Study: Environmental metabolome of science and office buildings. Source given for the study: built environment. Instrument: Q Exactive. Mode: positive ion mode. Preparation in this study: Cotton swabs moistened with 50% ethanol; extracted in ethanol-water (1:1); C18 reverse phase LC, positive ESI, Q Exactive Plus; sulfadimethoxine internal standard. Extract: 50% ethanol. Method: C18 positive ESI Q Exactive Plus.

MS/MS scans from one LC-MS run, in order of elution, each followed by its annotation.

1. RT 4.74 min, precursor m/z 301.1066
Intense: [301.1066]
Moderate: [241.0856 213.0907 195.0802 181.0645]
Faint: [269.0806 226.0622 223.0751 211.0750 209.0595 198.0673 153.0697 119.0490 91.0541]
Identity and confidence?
Likely formula C17H16O5 ([M+H]+, ion C17H17O5+).
Peak formulas, by exact mass: 301.1066: C17H17O5+ precursor; 269.0806: C16H13O4+; 241.0856: C15H13O3+; 226.0622: C14H10O3+•; 223.0751: C15H11O2+; 213.0907: C14H13O2+; 211.0750: C14H11O2+; 209.0595: C14H9O2+; 198.0673: C13H10O2+•; 195.0802: C14H11O+; 181.0645: C13H9O+; 153.0697: C12H9+; 119.0490: C8H7O+; 91.0541: C7H7+

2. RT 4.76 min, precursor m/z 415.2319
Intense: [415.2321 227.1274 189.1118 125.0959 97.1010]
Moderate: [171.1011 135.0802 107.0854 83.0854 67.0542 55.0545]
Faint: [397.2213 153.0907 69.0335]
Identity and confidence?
Ion formula C21H35O8+; adduct and structure open.
Peak formulas, by exact mass: 415.2321: C21H35O8+ precursor; 397.2213: C21H33O7+; 227.1274: C12H19O4+; 189.1118: C9H17O4+; 171.1011: C9H15O3+; 153.0907: C9H13O2+; 135.0802: C9H11O+; 107.0854: C8H11+; 97.1010: C7H13+; 83.0854: C6H11+; 69.0335: C4H5O+; 67.0542: C5H7+; 55.0545: C4H7+

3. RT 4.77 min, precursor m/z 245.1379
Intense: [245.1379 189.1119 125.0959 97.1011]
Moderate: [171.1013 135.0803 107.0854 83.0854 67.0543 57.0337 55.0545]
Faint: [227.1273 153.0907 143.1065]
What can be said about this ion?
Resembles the [M+H]+ spectrum of Diethyl 2-methyl-3-oxosuccinate (CCOC(=O)C(=O)C(C)C(=O)OCC, m/z 203.0914); the precursor differs by +C3H6. Ion C12H21O5+, neutral C12H20O5. The link is tentative.
Peak formulas, by exact mass: 245.1379: C12H21O5+ precursor; 189.1119: C9H17O4+; 171.1013: C9H15O3+; 153.0907: C9H13O2+; 135.0803: C9H11O+; 107.0854: C8H11+; 97.1011: C7H13+; 83.0854: C6H11+; 67.0543: C5H7+; 57.0337: C3H5O+; 55.0545: C4H7+

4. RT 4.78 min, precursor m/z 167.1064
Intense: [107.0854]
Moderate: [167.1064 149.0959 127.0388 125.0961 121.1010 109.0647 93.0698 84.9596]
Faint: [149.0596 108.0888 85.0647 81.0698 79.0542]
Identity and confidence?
Ion formula C10H15O2+; adduct and structure open.
Peak formulas, by exact mass: 167.1064: C10H15O2+ precursor; 149.0959: C10H13O+; 109.0647: C7H9O+; 107.0854: C8H11+; 93.0698: C7H9+; 85.0647: C5H9O+; 81.0698: C6H9+; 79.0542: C6H7+

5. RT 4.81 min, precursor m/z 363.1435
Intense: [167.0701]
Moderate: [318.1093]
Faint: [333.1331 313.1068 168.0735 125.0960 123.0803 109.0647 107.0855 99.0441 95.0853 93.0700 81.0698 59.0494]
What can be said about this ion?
Ion formula C19H23O7+; adduct and structure open.
Peak formulas, by exact mass: 333.1331: C18H21O6+; 318.1093: C17H18O6+•; 313.1068: C18H17O5+; 167.0701: C9H11O3+; 109.0647: C7H9O+; 99.0441: C5H7O2+; 95.0853: C7H11+; 59.0494: C3H7O+

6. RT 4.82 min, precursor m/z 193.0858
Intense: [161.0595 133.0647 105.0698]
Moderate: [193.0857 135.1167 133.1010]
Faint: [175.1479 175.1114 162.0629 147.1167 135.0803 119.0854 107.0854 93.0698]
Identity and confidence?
Ion formula C11H13O3+; adduct and structure open.
Peak formulas, by exact mass: 193.0857: C11H13O3+ precursor; 161.0595: C10H9O2+; 135.0803: C9H11O+; 133.0647: C9H9O+; 119.0854: C9H11+; 107.0854: C8H11+; 105.0698: C8H9+; 93.0698: C7H9+

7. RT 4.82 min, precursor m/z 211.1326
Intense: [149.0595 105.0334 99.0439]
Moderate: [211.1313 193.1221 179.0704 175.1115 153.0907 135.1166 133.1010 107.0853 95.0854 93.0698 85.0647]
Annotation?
Ion formula C12H19O3+; adduct and structure open.
Peak formulas, by exact mass: 211.1313: C12H19O3+ precursor; 193.1221: C12H17O2+; 175.1115: C12H15O+; 153.0907: C9H13O2+; 149.0595: C9H9O2+; 135.1166: C10H15+; 133.1010: C10H13+; 107.0853: C8H11+; 105.0334: C7H5O+; 99.0439: C5H7O2+; 95.0854: C7H11+; 93.0698: C7H9+; 85.0647: C5H9O+

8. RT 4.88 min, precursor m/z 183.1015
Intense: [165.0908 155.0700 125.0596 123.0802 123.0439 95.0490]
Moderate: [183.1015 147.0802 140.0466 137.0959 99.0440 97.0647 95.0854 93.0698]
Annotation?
Ion formula C10H15O3+; adduct and structure open.
Peak formulas, by exact mass: 183.1015: C10H15O3+ precursor; 165.0908: C10H13O2+; 155.0700: C8H11O3+; 147.0802: C10H11O+; 140.0466: C7H8O3+•; 137.0959: C9H13O+; 125.0596: C7H9O2+; 123.0439: C7H7O2+; 99.0440: C5H7O2+; 97.0647: C6H9O+; 95.0854: C7H11+; 95.0490: C6H7O+; 93.0698: C7H9+

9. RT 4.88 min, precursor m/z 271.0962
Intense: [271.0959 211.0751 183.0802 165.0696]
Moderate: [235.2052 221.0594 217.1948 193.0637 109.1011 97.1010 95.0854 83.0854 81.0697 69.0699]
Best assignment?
Ion formula C16H15O4+; adduct and structure open.
Peak formulas, by exact mass: 271.0959: C16H15O4+ precursor; 221.0594: C15H9O2+; 211.0751: C14H11O2+; 193.0637: C14H9O+; 183.0802: C13H11O+; 165.0696: C13H9+; 81.0697: C6H9+; 69.0699: C5H9+

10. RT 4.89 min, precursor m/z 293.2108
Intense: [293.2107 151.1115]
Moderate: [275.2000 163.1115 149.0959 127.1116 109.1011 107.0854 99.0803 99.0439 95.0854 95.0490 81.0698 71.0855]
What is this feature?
Ion formula C18H29O3+; adduct and structure open.
Peak formulas, by exact mass: 293.2107: C18H29O3+ precursor; 275.2000: C18H27O2+; 163.1115: C11H15O+; 151.1115: C10H15O+; 149.0959: C10H13O+; 127.1116: C8H15O+; 109.1011: C8H13+; 107.0854: C8H11+; 99.0803: C6H11O+; 99.0439: C5H7O2+; 95.0854: C7H11+; 95.0490: C6H7O+; 81.0698: C6H9+; 71.0855: C5H11+

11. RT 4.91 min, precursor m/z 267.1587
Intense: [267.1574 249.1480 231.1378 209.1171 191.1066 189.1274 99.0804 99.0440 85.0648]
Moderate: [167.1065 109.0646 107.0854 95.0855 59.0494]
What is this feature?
Ion formula C15H23O4+; adduct and structure open.
Peak formulas, by exact mass: 267.1574: C15H23O4+ precursor; 249.1480: C15H21O3+; 231.1378: C15H19O2+; 209.1171: C12H17O3+; 191.1066: C12H15O2+; 189.1274: C13H17O+; 167.1065: C10H15O2+; 109.0646: C7H9O+; 107.0854: C8H11+; 99.0804: C6H11O+; 99.0440: C5H7O2+; 95.0855: C7H11+; 85.0648: C5H9O+; 59.0494: C3H7O+

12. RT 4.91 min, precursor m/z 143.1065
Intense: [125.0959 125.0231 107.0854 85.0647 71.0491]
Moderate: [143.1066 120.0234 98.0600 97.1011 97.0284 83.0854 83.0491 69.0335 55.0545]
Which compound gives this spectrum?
Ion formula C8H15O2+; adduct and structure open.
Peak formulas, by exact mass: 143.1066: C8H15O2+ precursor; 107.0854: C8H11+; 97.1011: C7H13+; 85.0647: C5H9O+; 83.0854: C6H11+; 83.0491: C5H7O+; 71.0491: C4H7O+; 69.0335: C4H5O+; 55.0545: C4H7+

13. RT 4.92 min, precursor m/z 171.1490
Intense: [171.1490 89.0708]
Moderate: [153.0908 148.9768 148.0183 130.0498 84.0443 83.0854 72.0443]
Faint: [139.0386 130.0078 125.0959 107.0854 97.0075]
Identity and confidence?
Likely formula C9H18N2O ([M+H]+, ion C9H19N2O+).
Peak formulas, by exact mass: 171.1490: C9H19N2O+ precursor; 107.0854: C8H11+; 89.0708: C3H9N2O+; 84.0443: C4H6NO+; 83.0854: C6H11+; 72.0443: C3H6NO+
Candidates for C9H18N2O [M+H]+, with the chance of each: 3-Cyclohexyl-1,1-dimethylurea, CN(C)C(=O)NC1CCCCC1 (0.14); other (0.86)

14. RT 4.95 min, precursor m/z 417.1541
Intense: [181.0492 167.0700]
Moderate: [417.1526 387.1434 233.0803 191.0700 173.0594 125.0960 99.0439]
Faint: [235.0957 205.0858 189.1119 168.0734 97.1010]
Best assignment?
Ion formula C22H25O8+; adduct and structure open.
Peak formulas, by exact mass: 417.1526: C22H25O8+ precursor; 387.1434: C21H23O7+; 235.0957: C13H15O4+; 233.0803: C13H13O4+; 205.0858: C12H13O3+; 191.0700: C11H11O3+; 189.1119: C9H17O4+; 181.0492: C9H9O4+; 173.0594: C11H9O2+; 167.0700: C9H11O3+; 99.0439: C5H7O2+; 97.1010: C7H13+

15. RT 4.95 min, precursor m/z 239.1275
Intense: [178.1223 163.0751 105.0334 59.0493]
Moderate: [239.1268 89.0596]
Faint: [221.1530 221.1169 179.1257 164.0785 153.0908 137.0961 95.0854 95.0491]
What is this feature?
Likely formula C13H18O4 ([M+H]+, ion C13H19O4+).
Peak formulas, by exact mass: 239.1268: C13H19O4+ precursor; 221.1169: C13H17O3+; 163.0751: C10H11O2+; 153.0908: C9H13O2+; 137.0961: C9H13O+; 105.0334: C7H5O+; 95.0854: C7H11+; 95.0491: C6H7O+; 89.0596: C4H9O2+; 59.0493: C3H7O+

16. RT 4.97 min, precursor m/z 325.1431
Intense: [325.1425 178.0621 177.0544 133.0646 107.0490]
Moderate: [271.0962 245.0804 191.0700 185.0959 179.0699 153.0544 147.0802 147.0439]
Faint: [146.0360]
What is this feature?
Ion formula C20H21O4+; adduct and structure open.
Peak formulas, by exact mass: 325.1425: C20H21O4+ precursor; 271.0962: C16H15O4+; 245.0804: C14H13O4+; 191.0700: C11H11O3+; 185.0959: C13H13O+; 179.0699: C10H11O3+; 178.0621: C10H10O3+•; 177.0544: C10H9O3+; 153.0544: C8H9O3+; 147.0802: C10H11O+; 147.0439: C9H7O2+; 146.0360: C9H6O2+•; 133.0646: C9H9O+; 107.0490: C7H7O+

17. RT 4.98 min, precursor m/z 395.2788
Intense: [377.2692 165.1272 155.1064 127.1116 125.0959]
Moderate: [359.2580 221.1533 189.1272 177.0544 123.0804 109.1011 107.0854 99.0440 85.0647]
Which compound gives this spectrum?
Ion formula C23H39O5+; adduct and structure open.
Peak formulas, by exact mass: 377.2692: C23H37O4+; 359.2580: C23H35O3+; 221.1533: C14H21O2+; 189.1272: C13H17O+; 177.0544: C10H9O3+; 165.1272: C11H17O+; 155.1064: C9H15O2+; 127.1116: C8H15O+; 109.1011: C8H13+; 107.0854: C8H11+; 99.0440: C5H7O2+; 85.0647: C5H9O+

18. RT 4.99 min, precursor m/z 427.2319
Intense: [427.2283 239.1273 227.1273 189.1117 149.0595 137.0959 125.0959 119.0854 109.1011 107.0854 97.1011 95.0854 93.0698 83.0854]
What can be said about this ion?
Unassigned.

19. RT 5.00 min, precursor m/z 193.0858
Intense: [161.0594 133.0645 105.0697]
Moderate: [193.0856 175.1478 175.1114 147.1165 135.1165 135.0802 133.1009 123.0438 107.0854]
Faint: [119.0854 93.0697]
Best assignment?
Ion formula C11H13O3+; adduct and structure open.
Peak formulas, by exact mass: 193.0856: C11H13O3+ precursor; 161.0594: C10H9O2+; 135.0802: C9H11O+; 133.0645: C9H9O+; 123.0438: C7H7O2+; 119.0854: C9H11+; 107.0854: C8H11+; 105.0697: C8H9+; 93.0697: C7H9+

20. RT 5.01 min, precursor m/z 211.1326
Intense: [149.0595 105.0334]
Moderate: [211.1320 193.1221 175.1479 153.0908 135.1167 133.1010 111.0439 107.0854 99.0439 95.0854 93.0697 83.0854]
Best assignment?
Ion formula C12H19O3+; adduct and structure open.
Peak formulas, by exact mass: 211.1320: C12H19O3+ precursor; 193.1221: C12H17O2+; 153.0908: C9H13O2+; 149.0595: C9H9O2+; 135.1167: C10H15+; 133.1010: C10H13+; 111.0439: C6H7O2+; 107.0854: C8H11+; 105.0334: C7H5O+; 99.0439: C5H7O2+; 95.0854: C7H11+; 93.0697: C7H9+; 83.0854: C6H11+

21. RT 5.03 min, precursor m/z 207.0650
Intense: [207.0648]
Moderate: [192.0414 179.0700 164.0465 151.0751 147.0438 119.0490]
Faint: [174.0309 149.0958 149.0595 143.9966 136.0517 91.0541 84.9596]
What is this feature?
Likely formula C11H10O4 ([M+H]+, ion C11H11O4+).
Peak formulas, by exact mass: 207.0648: C11H11O4+ precursor; 192.0414: C10H8O4+•; 179.0700: C10H11O3+; 174.0309: C10H6O3+•; 164.0465: C9H8O3+•; 151.0751: C9H11O2+; 149.0595: C9H9O2+; 147.0438: C9H7O2+; 136.0517: C8H8O2+•; 119.0490: C8H7O+; 91.0541: C7H7+

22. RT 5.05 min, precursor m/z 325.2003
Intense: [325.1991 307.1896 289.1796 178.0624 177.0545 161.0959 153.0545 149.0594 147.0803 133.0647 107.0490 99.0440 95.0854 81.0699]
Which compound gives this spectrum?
Ion formula C18H29O5+; adduct and structure open.
Peak formulas, by exact mass: 325.1991: C18H29O5+ precursor; 307.1896: C18H27O4+; 289.1796: C18H25O3+; 178.0624: C10H10O3+•; 177.0545: C10H9O3+; 161.0959: C11H13O+; 153.0545: C8H9O3+; 149.0594: C9H9O2+; 147.0803: C10H11O+; 133.0647: C9H9O+; 107.0490: C7H7O+; 99.0440: C5H7O2+; 95.0854: C7H11+; 81.0699: C6H9+

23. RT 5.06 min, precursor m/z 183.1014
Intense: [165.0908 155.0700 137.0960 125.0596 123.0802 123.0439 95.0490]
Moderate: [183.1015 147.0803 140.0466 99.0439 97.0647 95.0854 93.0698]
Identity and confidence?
Ion formula C10H15O3+; adduct and structure open.
Peak formulas, by exact mass: 183.1015: C10H15O3+ precursor; 165.0908: C10H13O2+; 155.0700: C8H11O3+; 147.0803: C10H11O+; 140.0466: C7H8O3+•; 137.0960: C9H13O+; 125.0596: C7H9O2+; 123.0439: C7H7O2+; 99.0439: C5H7O2+; 97.0647: C6H9O+; 95.0854: C7H11+; 95.0490: C6H7O+; 93.0698: C7H9+

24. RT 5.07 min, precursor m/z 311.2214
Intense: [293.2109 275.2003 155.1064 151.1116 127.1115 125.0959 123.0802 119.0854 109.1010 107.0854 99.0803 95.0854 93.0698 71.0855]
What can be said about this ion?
Ion formula C18H31O4+; adduct and structure open.
Peak formulas, by exact mass: 293.2109: C18H29O3+; 275.2003: C18H27O2+; 155.1064: C9H15O2+; 151.1116: C10H15O+; 127.1115: C8H15O+; 119.0854: C9H11+; 109.1010: C8H13+; 107.0854: C8H11+; 99.0803: C6H11O+; 95.0854: C7H11+; 93.0698: C7H9+; 71.0855: C5H11+

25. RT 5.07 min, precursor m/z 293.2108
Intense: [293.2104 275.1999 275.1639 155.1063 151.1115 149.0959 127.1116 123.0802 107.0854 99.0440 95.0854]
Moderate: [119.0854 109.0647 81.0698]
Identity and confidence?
Ion formula C18H29O3+; adduct and structure open.
Peak formulas, by exact mass: 293.2104: C18H29O3+ precursor; 275.1999: C18H27O2+; 155.1063: C9H15O2+; 151.1115: C10H15O+; 149.0959: C10H13O+; 127.1116: C8H15O+; 119.0854: C9H11+; 109.0647: C7H9O+; 107.0854: C8H11+; 99.0440: C5H7O2+; 95.0854: C7H11+; 81.0698: C6H9+

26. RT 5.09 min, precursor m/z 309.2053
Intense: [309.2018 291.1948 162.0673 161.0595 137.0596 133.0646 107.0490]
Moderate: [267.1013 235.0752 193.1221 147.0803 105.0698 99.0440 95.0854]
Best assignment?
No confident match or formula.

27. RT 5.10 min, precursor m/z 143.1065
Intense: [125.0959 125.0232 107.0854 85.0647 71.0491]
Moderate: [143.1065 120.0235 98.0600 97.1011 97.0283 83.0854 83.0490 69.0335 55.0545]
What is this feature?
Ion formula C8H15O2+; adduct and structure open.
Peak formulas, by exact mass: 143.1065: C8H15O2+ precursor; 107.0854: C8H11+; 97.1011: C7H13+; 85.0647: C5H9O+; 83.0854: C6H11+; 83.0490: C5H7O+; 71.0491: C4H7O+; 69.0335: C4H5O+; 55.0545: C4H7+

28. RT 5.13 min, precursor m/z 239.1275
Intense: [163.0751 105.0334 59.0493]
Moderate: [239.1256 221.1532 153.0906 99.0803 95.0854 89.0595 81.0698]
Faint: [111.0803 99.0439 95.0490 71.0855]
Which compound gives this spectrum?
Likely formula C13H18O4 ([M+H]+, ion C13H19O4+). Class: Benzene and substituted derivatives.
Peak formulas, by exact mass: 239.1256: C13H19O4+ precursor; 163.0751: C10H11O2+; 153.0906: C9H13O2+; 111.0803: C7H11O+; 105.0334: C7H5O+; 99.0803: C6H11O+; 99.0439: C5H7O2+; 95.0854: C7H11+; 95.0490: C6H7O+; 89.0595: C4H9O2+; 81.0698: C6H9+; 71.0855: C5H11+; 59.0493: C3H7O+
Candidates for C13H18O4 [M+H]+, with the chance of each: 1-(2-hydroxypropoxy)propan-2-yl benzoate, CC(O)COCC(C)OC(=O)c1ccccc1 (0.10); other (0.90)

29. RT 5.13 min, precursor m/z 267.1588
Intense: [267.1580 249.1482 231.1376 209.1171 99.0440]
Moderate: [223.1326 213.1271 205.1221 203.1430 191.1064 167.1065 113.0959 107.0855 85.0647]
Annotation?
Ion formula C15H23O4+; adduct and structure open.
Peak formulas, by exact mass: 267.1580: C15H23O4+ precursor; 249.1482: C15H21O3+; 231.1376: C15H19O2+; 223.1326: C13H19O3+; 213.1271: C15H17O+; 209.1171: C12H17O3+; 205.1221: C13H17O2+; 203.1430: C14H19O+; 191.1064: C12H15O2+; 167.1065: C10H15O2+; 113.0959: C7H13O+; 107.0855: C8H11+; 99.0440: C5H7O2+; 85.0647: C5H9O+

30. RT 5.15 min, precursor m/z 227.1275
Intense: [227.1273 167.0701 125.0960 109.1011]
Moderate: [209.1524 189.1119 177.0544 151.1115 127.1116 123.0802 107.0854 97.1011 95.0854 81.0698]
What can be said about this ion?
Ion formula C12H19O4+; adduct and structure open.
Peak formulas, by exact mass: 227.1273: C12H19O4+ precursor; 189.1119: C9H17O4+; 167.0701: C9H11O3+; 151.1115: C10H15O+; 127.1116: C8H15O+; 109.1011: C8H13+; 107.0854: C8H11+; 97.1011: C7H13+; 95.0854: C7H11+; 81.0698: C6H9+

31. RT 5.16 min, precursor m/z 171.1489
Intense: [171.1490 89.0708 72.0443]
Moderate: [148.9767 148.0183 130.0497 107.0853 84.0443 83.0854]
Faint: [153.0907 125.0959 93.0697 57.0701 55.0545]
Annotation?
Likely formula C9H18N2O ([M+H]+, ion C9H19N2O+).
Peak formulas, by exact mass: 171.1490: C9H19N2O+ precursor; 107.0853: C8H11+; 93.0697: C7H9+; 89.0708: C3H9N2O+; 84.0443: C4H6NO+; 83.0854: C6H11+; 72.0443: C3H6NO+; 57.0701: C4H9+; 55.0545: C4H7+
Candidates for C9H18N2O [M+H]+, with the chance of each: 3-Cyclohexyl-1,1-dimethylurea, CN(C)C(=O)NC1CCCCC1 (0.14); other (0.86)

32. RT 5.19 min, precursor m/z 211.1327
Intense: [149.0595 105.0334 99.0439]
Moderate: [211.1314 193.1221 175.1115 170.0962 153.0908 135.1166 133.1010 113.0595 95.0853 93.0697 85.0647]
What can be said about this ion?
Ion formula C12H19O3+; adduct and structure open.
Peak formulas, by exact mass: 211.1314: C12H19O3+ precursor; 193.1221: C12H17O2+; 175.1115: C12H15O+; 153.0908: C9H13O2+; 149.0595: C9H9O2+; 135.1166: C10H15+; 133.1010: C10H13+; 113.0595: C6H9O2+; 105.0334: C7H5O+; 99.0439: C5H7O2+; 95.0853: C7H11+; 93.0697: C7H9+; 85.0647: C5H9O+

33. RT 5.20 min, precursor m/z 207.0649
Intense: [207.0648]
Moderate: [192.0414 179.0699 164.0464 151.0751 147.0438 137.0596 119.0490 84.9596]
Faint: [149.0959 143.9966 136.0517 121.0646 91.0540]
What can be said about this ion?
Ion formula C11H11O4+; adduct and structure open.
Peak formulas, by exact mass: 207.0648: C11H11O4+ precursor; 192.0414: C10H8O4+•; 179.0699: C10H11O3+; 164.0464: C9H8O3+•; 151.0751: C9H11O2+; 147.0438: C9H7O2+; 137.0596: C8H9O2+; 136.0517: C8H8O2+•; 121.0646: C8H9O+; 119.0490: C8H7O+; 91.0540: C7H7+
